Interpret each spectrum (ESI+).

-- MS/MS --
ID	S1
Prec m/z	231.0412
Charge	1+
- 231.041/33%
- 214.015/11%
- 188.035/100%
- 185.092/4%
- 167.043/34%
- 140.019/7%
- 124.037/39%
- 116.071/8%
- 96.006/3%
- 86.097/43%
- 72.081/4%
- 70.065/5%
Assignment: Fragments: 214.015 C6H9NNaO4S+, 188.035 C5H11NNaO3S+, 167.043 C5H8N2NaO3+, 124.037 C4H7NNaO2+, 116.071 C5H10NO2+, 86.097 C5H12N+. Likely formula C6H12N2O4S ([M+Na]+, ion C6H12N2NaO4S+). tR 139 s.
Possible structures for C6H12N2O4S [M+Na]+ (probability): CS(=O)CCC(NC(N)=O)C(=O)O (in silico) (14%) | not listed (86%)

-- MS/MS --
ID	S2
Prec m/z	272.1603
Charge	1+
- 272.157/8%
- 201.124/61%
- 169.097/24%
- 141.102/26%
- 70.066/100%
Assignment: Fragments: 201.124 C9H17N2O3+, 169.097 C8H13N2O2+, 141.102 C7H13N2O+, 70.066 C4H8N+. Likely formula C12H21N3O4 ([M+H]+, ion C12H22N3O4+). tR 192 s.

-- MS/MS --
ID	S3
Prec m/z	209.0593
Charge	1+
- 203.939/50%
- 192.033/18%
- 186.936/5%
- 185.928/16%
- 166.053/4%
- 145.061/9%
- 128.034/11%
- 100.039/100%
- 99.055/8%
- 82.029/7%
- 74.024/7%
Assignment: The ion is C6H13N2O4S+. This ion alone may not settle the call. tR 139 s.

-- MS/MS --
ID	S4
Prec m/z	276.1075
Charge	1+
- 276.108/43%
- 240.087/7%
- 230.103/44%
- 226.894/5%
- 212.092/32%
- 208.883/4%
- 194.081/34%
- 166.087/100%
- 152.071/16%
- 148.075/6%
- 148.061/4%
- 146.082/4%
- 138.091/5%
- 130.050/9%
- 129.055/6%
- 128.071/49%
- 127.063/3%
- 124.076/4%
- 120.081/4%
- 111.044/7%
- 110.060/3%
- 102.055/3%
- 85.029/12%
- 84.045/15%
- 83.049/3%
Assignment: Peaks explained: 166.087 C9H12NO2+, 128.071 C6H10NO2+. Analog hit: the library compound | O=C(O)CCCC(NC(CCC(=O)O)C(=O)O)C(=O)O | [M+H]+ | delta -15.9949 | -O. Likely C11H17NO7, observed as [M+H]+. The scaffold is a hypothesis. tR 191 s.

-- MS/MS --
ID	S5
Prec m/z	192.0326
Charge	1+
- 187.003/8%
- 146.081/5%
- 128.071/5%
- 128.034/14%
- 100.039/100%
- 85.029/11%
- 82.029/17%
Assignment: Assigned ions: 128.034 C5H6NO3+, 100.039 C4H6NO2+, 82.029 C4H4NO+. The ion is C6H10NO4S+. tR 140 s.

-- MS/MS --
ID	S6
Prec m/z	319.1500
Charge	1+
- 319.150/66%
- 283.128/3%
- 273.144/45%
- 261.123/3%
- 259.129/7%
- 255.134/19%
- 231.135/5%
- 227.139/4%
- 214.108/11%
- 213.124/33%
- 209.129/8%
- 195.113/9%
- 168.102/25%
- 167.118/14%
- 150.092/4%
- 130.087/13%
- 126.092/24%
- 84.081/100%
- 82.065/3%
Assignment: Fragments: 273.144 C12H21N2O5+, 84.081 C5H10N+. Likely formula C13H22N2O7 ([M+H]+, ion C13H23N2O7+). Class: Carboxylic acids and derivatives. tR 197 s.
Possible structures for C13H22N2O7 [M+H]+ (probability): CC(=O)NC(CCCCNC(CCC(=O)O)C(=O)O)C(=O)O (in silico) (20%) | CC(=O)NCCCCC(NC(CCC(=O)O)C(=O)O)C(=O)O (in silico) (4%) | not listed (76%)

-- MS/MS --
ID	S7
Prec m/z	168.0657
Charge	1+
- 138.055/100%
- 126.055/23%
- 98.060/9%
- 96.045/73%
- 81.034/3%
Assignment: Fragment formulas: 138.055 C7H8NO2+, 126.055 C6H8NO2+, 96.045 C5H6NO+. Level 3: related to the [M+H-2H2O]+ ion of N-acetylglucosamine, CC(O)=NC1C(O)OC(CO)C(O)C1O, with -H2O (-18.0106 Da). That gives C8H10NO3+. The link is tentative. tR 114 s.

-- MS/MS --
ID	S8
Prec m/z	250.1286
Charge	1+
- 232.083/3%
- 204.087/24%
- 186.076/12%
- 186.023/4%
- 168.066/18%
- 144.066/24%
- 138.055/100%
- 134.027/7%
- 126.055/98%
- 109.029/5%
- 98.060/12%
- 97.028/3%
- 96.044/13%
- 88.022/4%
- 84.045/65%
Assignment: Assigned ions: 138.055 C7H8NO2+, 126.055 C6H8NO2+. Likely formula C10H19NO6 ([M+H]+, ion C10H20NO6+). tR 174 s.
Possible structures for C10H19NO6 [M+H]+ (probability): CCOC1OC(CO)C(O)C(O)C1NC(C)=O (54%) | not listed (46%)

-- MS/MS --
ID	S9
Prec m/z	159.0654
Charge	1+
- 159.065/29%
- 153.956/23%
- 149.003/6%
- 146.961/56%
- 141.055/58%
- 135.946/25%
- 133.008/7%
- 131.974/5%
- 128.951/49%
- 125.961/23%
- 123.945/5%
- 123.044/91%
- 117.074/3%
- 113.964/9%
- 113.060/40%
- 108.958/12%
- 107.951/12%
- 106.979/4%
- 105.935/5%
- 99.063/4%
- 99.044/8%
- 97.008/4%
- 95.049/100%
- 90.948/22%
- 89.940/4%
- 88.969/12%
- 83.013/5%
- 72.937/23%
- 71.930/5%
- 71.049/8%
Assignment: Peaks explained: 123.044 C7H7O2+, 95.049 C6H7O+. Likely formula C7H10O4 ([M+H]+, ion C7H11O4+). tR 166 s.

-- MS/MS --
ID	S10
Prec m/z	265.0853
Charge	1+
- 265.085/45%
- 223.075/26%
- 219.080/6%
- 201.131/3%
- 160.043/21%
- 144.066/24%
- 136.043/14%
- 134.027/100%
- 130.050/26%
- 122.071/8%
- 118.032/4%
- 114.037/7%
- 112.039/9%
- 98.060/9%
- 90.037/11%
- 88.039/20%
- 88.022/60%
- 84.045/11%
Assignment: Main product ions: 223.075 C7H15N2O4S+, 160.043 C6H10NO2S+, 144.066 C6H10NO3+, 134.027 C4H8NO2S+, 130.050 C5H8NO3+, 88.022 C3H6NS+. Likely formula C9H16N2O5S ([M+H]+, ion C9H17N2O5S+). Class: Carboxylic acids and derivatives. tR 144 s.

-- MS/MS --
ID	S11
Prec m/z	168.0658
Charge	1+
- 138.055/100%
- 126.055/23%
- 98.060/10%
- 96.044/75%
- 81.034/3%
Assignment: Peaks explained: 138.055 C7H8NO2+, 96.044 C5H6NO+. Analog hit: N-acetylglucosamine | CC(O)=NC1C(O)OC(CO)C(O)C1O | [M+H-2H2O]+ | delta -18.0106 | -H2O. That gives C8H10NO3+. The scaffold is a hypothesis. May be an in-source fragment of S8. tR 178 s.

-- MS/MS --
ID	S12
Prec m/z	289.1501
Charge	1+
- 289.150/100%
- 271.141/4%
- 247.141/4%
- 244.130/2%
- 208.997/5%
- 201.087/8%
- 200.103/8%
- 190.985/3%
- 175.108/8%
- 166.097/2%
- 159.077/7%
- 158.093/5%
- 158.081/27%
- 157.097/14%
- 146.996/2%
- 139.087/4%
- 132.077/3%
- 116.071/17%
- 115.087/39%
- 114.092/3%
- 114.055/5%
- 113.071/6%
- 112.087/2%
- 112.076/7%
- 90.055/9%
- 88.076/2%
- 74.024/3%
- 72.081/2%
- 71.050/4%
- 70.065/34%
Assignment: Likely formula C11H20N4O5 ([M+H]+, ion C11H21N4O5+). Class: Carboxylic acids and derivatives. tR 168 s.

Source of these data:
Organism: Ampelomyces
Mass spectrometer: Q Exactive
Material: fungal Mycelia
Time: 24 h
Extract: methanol-water (1:1)
Method: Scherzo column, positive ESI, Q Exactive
Project: Tomato Endophyte Positive Mode
